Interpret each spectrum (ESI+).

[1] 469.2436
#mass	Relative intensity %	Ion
81.0704	64	C6H9+
85.0289	69	C4H5O2+
95.0859	86	C7H11+
109.1015	100	C8H13+
119.0857	79	C9H11+
121.1014	81	C9H13+
123.1171	65	C9H15+
127.1118	69	C8H15O+
135.1169	78	C10H15+
147.1168	62	C11H15+
159.1169	85	C12H15+
203.1794	77	C15H23+
311.2003	72	C21H27O2+
329.2112	59	C21H29O3+
What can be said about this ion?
Tentative composition C24H37O9+. Confidence 0.86. RT = 5.5 min

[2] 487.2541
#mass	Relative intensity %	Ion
81.0705	18	C6H9+
85.0290	28	C4H5O2+
95.0860	22	C7H11+
107.0858	20	C8H11+
109.0287	19	C6H5O2+
109.1015	22	C8H13+
123.1170	24	C9H15+
125.1325	21	C9H17+
127.0390	37	C6H7O3+
135.1168	61	C10H15+
149.1325	28	C11H17+
153.1274	31	C10H17O+
203.1794	36	C15H23+
221.1899	100	C15H25O+
Which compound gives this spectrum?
The ion is C24H39O10+. Confidence 0.94. RT = 5.5 min

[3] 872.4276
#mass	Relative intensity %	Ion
83.0496	5	C5H7O+
95.0859	5	C7H11+
109.1015	5	C8H13+
111.0443	7	C6H7O2+
147.0440	100	C9H7O2+
147.1167	4	C11H15+
165.0546	51	C9H9O3+
203.1795	8	C15H23+
293.1017	94	C15H17O6+
455.1541	22	C21H27O11+
Annotation?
C42H66NO18+; most likely C42H62O18 as [M+NH4]+. No structure assigned. Confidence 0.90. RT = 5.6 min

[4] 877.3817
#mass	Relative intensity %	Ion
147.0441	11	C9H7O2+
349.0882	7	C24H13O3+
477.1360	4
493.1313	16	C21H26NaO12+
495.1461	8	C21H28NaO12+
655.1837	74	C27H36NaO17+
657.1999	29	C27H38NaO17+
877.3818	100	C42H62NaO18+ precursor
Identity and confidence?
C42H62NaO18+; most likely C42H62O18 as [M+Na]+. No structure assigned. Confidence 0.95. RT = 5.6 min

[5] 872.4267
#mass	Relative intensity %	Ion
83.0497	5	C5H7O+
95.0860	5	C7H11+
109.1015	5	C8H13+
111.0444	6	C6H7O2+
147.0440	100	C9H7O2+
165.0545	48	C9H9O3+
203.1794	7	C15H23+
293.1017	90	C15H17O6+
455.1548	23	C21H27O11+
Which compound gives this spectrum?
C42H66NO18+; most likely C42H62O18 as [M+NH4]+. No structure assigned. Confidence 0.90. RT = 5.6 min

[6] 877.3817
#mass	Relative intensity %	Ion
349.0875	6	C24H13O3+
477.1367	4
493.1315	18	C21H26NaO12+
495.1445	8
655.1833	77	C27H36NaO17+
657.1989	33	C27H38NaO17+
715.3294	3	C36H52NaO13+
877.3818	100	C42H62NaO18+ precursor
What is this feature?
C42H62NaO18+; most likely C42H62O18 as [M+Na]+. No structure assigned. Confidence 0.96. RT = 5.6 min

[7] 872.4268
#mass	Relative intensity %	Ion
83.0496	5	C5H7O+
109.1016	5	C8H13+
111.0448	4	C6H7O2+
129.0551	4	C6H9O3+
147.0440	100	C9H7O2+
165.0545	41	C9H9O3+
203.1796	8	C15H23+
257.0805	4	C15H13O4+
293.1016	86	C15H17O6+
455.1538	20	C21H27O11+
Identity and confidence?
C42H66NO18+; most likely C42H62O18 as [M+NH4]+. No structure assigned. Confidence 0.90. RT = 5.6 min

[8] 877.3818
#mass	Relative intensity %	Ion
98.9137	5
367.2317	5	C17H35O8+
493.1305	24	C21H26NaO12+
495.1435	9
525.3439	5	C29H49O8+
655.1832	83	C27H36NaO17+
657.1988	36	C27H38NaO17+
772.4554	5
838.0942	6
877.3810	100	C42H62NaO18+ precursor
Best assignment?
C42H62NaO18+; most likely C42H62O18 as [M+Na]+. No structure assigned. Confidence 0.96. RT = 5.6 min

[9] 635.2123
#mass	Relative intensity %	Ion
123.0441	33	C7H7O2+
139.0390	42	C7H7O3+
147.0441	33	C9H7O2+
151.0393	9	C8H7O3+
165.0547	47	C9H9O3+
193.0859	100	C11H13O3+
223.0967	8	C12H15O4+
291.0858	39	C15H15O6+
293.1019	9	C15H17O6+
303.0866	24	C16H15O6+
327.1225	6	C19H19O5+
331.1172	8	C18H19O6+
345.1333	84	C19H21O6+
483.1621	6	C33H23O4+
Annotation?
C34H35O12+; most likely C34H34O12 as [M+H]+. No structure assigned. Confidence 0.99. RT = 5.7 min

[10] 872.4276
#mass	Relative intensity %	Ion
95.0859	5	C7H11+
105.0703	4	C8H9+
109.1015	5	C8H13+
111.0443	6	C6H7O2+
147.0440	100	C9H7O2+
147.1165	5	C11H15+
165.0545	29	C9H9O3+
203.1792	13	C15H23+
293.1017	89	C15H17O6+
455.1548	14	C21H27O11+
Best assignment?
C42H66NO18+; most likely C42H62O18 as [M+NH4]+. No structure assigned. Confidence 0.90. RT = 5.7 min

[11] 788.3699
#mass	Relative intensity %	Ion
81.0704	21	C6H9+
83.0497	5	C5H7O+
111.0443	6	C6H7O2+
137.1325	7	C10H17+
147.0440	100	C9H7O2+
165.0546	49	C9H9O3+
293.1017	78	C15H17O6+
455.1545	15	C21H27O11+
What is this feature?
C37H58NO17+; most likely C37H54O17 as [M+NH4]+. No structure assigned. Confidence 0.99. RT = 5.7 min

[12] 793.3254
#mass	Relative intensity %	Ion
349.0902	9	C15H18NaO8+
477.1371	7	C21H26NaO11+
493.1307	21	C21H26NaO12+
495.1449	13
631.2703	4
655.0778	5
655.1843	89	C27H36NaO17+
657.2002	36	C27H38NaO17+
793.3244	100	C37H54NaO17+ precursor
Annotation?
C37H54NaO17+; most likely C37H54O17 as [M+Na]+. No structure assigned. Confidence 0.93. RT = 5.7 min

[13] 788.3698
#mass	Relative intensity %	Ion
81.0705	21	C6H9+
83.0497	4	C5H7O+
111.0444	6	C6H7O2+
137.1324	8	C10H17+
147.0440	100	C9H7O2+
165.0546	49	C9H9O3+
293.1019	79	C15H17O6+
455.1546	13	C21H27O11+
Annotation?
C37H58NO17+; most likely C37H54O17 as [M+NH4]+. No structure assigned. Confidence 0.99. RT = 5.7 min

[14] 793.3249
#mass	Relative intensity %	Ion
56.8962	5
310.0775	7
349.0894	7	C15H18NaO8+
355.8664	6
383.8286	7
477.1366	9	C21H26NaO11+
493.1297	24
495.1479	10	C21H28NaO12+
537.1525	7
655.1832	70	C27H36NaO17+
657.1014	7
657.1963	34
793.3243	100	C37H54NaO17+ precursor
What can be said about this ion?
C37H54NaO17+; most likely C37H54O17 as [M+Na]+. No structure assigned. Another ion of the same compound would help confirm this. Confidence 0.92. RT = 5.7 min

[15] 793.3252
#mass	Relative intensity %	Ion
349.0892	12	C15H18NaO8+
477.1380	9
493.1318	26	C21H26NaO12+
495.1470	12	C21H28NaO12+
631.2667	5
655.1837	93	C27H36NaO17+
657.1996	43	C27H38NaO17+
793.3246	100	C37H54NaO17+ precursor
Identity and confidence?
C37H54NaO17+; most likely C37H54O17 as [M+Na]+. No structure assigned. Confidence 0.94. RT = 5.7 min

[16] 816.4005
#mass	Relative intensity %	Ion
81.0704	33	C6H9+
83.0497	6	C5H7O+
95.0861	6	C7H11+
111.0443	9	C6H7O2+
129.0548	6	C6H9O3+
137.1324	11	C10H17+
147.0440	100	C9H7O2+
165.0546	55	C9H9O3+
239.0712	4	C15H11O3+
293.1017	92	C15H17O6+
455.1555	23	C21H27O11+
What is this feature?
C39H62NO17+; most likely C39H58O17 as [M+NH4]+. No structure assigned. Confidence 0.98. RT = 5.7 min

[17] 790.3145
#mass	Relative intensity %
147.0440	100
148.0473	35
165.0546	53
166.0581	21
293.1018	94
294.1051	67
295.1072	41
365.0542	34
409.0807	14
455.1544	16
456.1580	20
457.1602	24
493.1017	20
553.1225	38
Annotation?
No annotation. RT = 5.7 min

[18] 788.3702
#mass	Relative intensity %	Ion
81.0704	22	C6H9+
83.0497	5	C5H7O+
111.0443	7	C6H7O2+
137.1326	7	C10H17+
147.0440	100	C9H7O2+
165.0546	48	C9H9O3+
293.1018	78	C15H17O6+
455.1542	15	C21H27O11+
Identity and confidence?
C37H58NO17+; most likely C37H54O17 as [M+NH4]+. No structure assigned. Confidence 0.99. RT = 5.7 min

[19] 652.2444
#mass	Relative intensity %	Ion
83.0497	5	C5H7O+
111.0444	6	C6H7O2+
147.0440	100	C9H7O2+
165.0546	49	C9H9O3+
293.1017	77	C15H17O6+
455.1545	15	C21H27O11+
What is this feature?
C27H42NO17+; most likely C27H38O17 as [M+NH4]+. No structure assigned. Confidence 0.98. RT = 5.8 min

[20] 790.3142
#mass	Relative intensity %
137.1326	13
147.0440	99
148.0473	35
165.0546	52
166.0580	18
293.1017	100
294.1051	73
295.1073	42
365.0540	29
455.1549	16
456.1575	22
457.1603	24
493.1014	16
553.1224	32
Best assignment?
Unassigned. RT = 5.8 min

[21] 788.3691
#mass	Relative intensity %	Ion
81.0704	22	C6H9+
83.0496	5	C5H7O+
111.0444	6	C6H7O2+
137.1325	8	C10H17+
147.0440	100	C9H7O2+
165.0546	49	C9H9O3+
293.1017	78	C15H17O6+
455.1546	16	C21H27O11+
Which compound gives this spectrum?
C37H58NO17+; most likely C37H54O17 as [M+NH4]+. No structure assigned. Confidence 0.99. RT = 5.8 min

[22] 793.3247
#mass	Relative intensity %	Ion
349.0878	10	C24H13O3+
477.1354	5	C21H26NaO11+
493.1316	17	C21H26NaO12+
495.1480	8	C21H28NaO12+
631.2759	3
655.1838	72	C27H36NaO17+
655.2947	4
657.1998	36	C27H38NaO17+
793.3239	100	C37H54NaO17+ precursor
Best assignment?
C37H54NaO17+; most likely C37H54O17 as [M+Na]+. No structure assigned. Confidence 0.93. RT = 5.8 min

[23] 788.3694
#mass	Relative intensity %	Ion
81.0704	23	C6H9+
83.0496	4	C5H7O+
95.0859	4	C7H11+
111.0440	8	C6H7O2+
137.1320	4	C10H17+
147.0440	100	C9H7O2+
165.0548	46	C9H9O3+
293.1018	96	C15H17O6+
455.1510	17
700.4421	4
Which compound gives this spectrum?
C37H58NO17+; most likely C37H54O17 as [M+NH4]+. No structure assigned. Confidence 0.99. RT = 5.8 min

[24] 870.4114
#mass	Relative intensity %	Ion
95.0863	7	C7H11+
107.0863	7	C8H11+
109.1020	6	C8H13+
111.0446	7	C6H7O2+
135.1173	10	C10H15+
145.1018	14	C11H13+
147.0441	90	C9H7O2+
159.1177	9	C12H15+
165.0545	50	C9H9O3+
173.1329	8	C13H17+
201.1645	18	C15H21+
219.1740	22	C15H23O+
293.1017	100	C15H17O6+
455.1562	23	C21H27O11+
What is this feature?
C42H64NO18+; most likely C42H60O18 as [M+NH4]+. No structure assigned. Confidence 0.98. RT = 5.9 min

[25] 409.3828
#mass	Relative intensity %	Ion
69.0705	19	C5H9+
81.0704	39	C6H9+
95.0859	36	C7H11+
107.0858	15	C8H11+
109.1014	37	C8H13+
121.1013	22	C9H13+
123.1170	26	C9H15+
135.1168	18	C10H15+
137.1324	21	C10H17+
149.1325	20	C11H17+
163.1481	16	C12H19+
177.1637	13	C13H21+
203.1794	15	C15H23+
409.3825	100	C30H49+ precursor
Annotation?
The ion is C30H49+. Confidence 1.00. RT = 5.9 min

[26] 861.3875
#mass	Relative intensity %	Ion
493.1307	17	C21H26NaO12+
495.1459	9	C21H28NaO12+
655.1839	88	C27H36NaO17+
657.1997	59	C27H38NaO17+
861.3870	100	C42H62NaO17+ precursor
Best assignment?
C42H62NaO17+; most likely C42H62O17 as [M+Na]+. No structure assigned. Confidence 0.91. RT = 5.9 min

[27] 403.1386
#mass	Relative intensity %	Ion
83.0497	59	C5H7O+
111.0443	15	C6H7O2+
147.0440	100	C9H7O2+
331.2089	6
Which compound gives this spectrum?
C21H23O8+; most likely C21H22O8 as [M+H]+. No structure assigned. Confidence 0.74. RT = 5.9 min

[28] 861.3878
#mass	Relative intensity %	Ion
493.1319	14	C21H26NaO12+
495.1477	8	C21H28NaO12+
655.1832	77	C27H36NaO17+
657.2000	48	C27H38NaO17+
861.3864	100	C42H62NaO17+ precursor
Best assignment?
C42H62NaO17+; most likely C42H62O17 as [M+Na]+. No structure assigned. Confidence 0.91. RT = 5.9 min

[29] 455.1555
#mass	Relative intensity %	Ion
83.0496	5	C5H7O+
111.0442	5	C6H7O2+
147.0441	100	C9H7O2+
177.0546	22	C10H9O3+
293.1020	34	C15H17O6+
323.1127	9	C16H19O7+
Best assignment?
Tentative composition C21H27O11+. Confidence 0.58. RT = 6.1 min

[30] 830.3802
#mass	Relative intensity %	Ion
81.0704	28	C6H9+
109.0287	6	C6H5O2+
111.0442	12	C6H7O2+
127.0388	7	C6H7O3+
137.1330	9	C10H17+
147.0440	100	C9H7O2+
165.0546	89	C9H9O3+
187.0601	8	C8H11O5+
205.0706	8	C8H13O6+
215.0704	7	C13H11O3+
239.0710	8	C15H11O3+
257.0810	14	C15H13O4+
293.1018	46	C15H17O6+
497.1645	19	C23H29O12+
Which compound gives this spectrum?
C39H60NO18+; most likely C39H56O18 as [M+NH4]+. No structure assigned. Confidence 0.99. RT = 6.1 min

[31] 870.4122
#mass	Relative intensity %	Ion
81.0704	9	C6H9+
93.0705	5	C7H9+
105.0707	6	C8H9+
107.0863	5	C8H11+
109.1015	21	C8H13+
125.0966	6	C8H13O+
137.0960	28	C9H13O+
147.0440	55	C9H7O2+
151.1123	6	C10H15O+
165.0544	23	C9H9O3+
201.1632	12	C15H21+
219.1742	100	C15H23O+
293.1015	41	C15H17O6+
455.1560	7	C21H27O11+
Annotation?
C42H64NO18+; most likely C42H60O18 as [M+NH4]+. No structure assigned. Confidence 0.99. RT = 6.2 min

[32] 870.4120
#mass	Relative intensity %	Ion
81.0706	7	C6H9+
95.0858	5	C7H11+
107.0859	6	C8H11+
109.1015	23	C8H13+
125.0962	6	C8H13O+
137.0961	28	C9H13O+
145.1012	6	C11H13+
147.0440	49	C9H7O2+
151.1118	7	C10H15O+
165.0545	22	C9H9O3+
201.1635	12	C15H21+
219.1742	100	C15H23O+
293.1019	41	C15H17O6+
455.1554	7	C21H27O11+
Identity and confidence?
C42H64NO18+; most likely C42H60O18 as [M+NH4]+. No structure assigned. Confidence 0.99. RT = 6.2 min

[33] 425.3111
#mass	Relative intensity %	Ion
57.0344	9	C3H5O+
59.0499	100	C3H7O+
117.0912	40	C6H13O2+
175.1327	12	C9H19O3+
Which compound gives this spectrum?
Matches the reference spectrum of PPG (7). Formula C21H44O8, ion [M+H]+, structure CC(O)COC(C)COC(C)COC(C)COC(C)COC(C)COC(C)CO. RT = 6.2 min

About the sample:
Sample origin: Rhaphiolepis umbellata
Instrument: Orbitrap Fusion
Sample metadata: material: leaf; setting: botanical garden, adult live plants
Dataset: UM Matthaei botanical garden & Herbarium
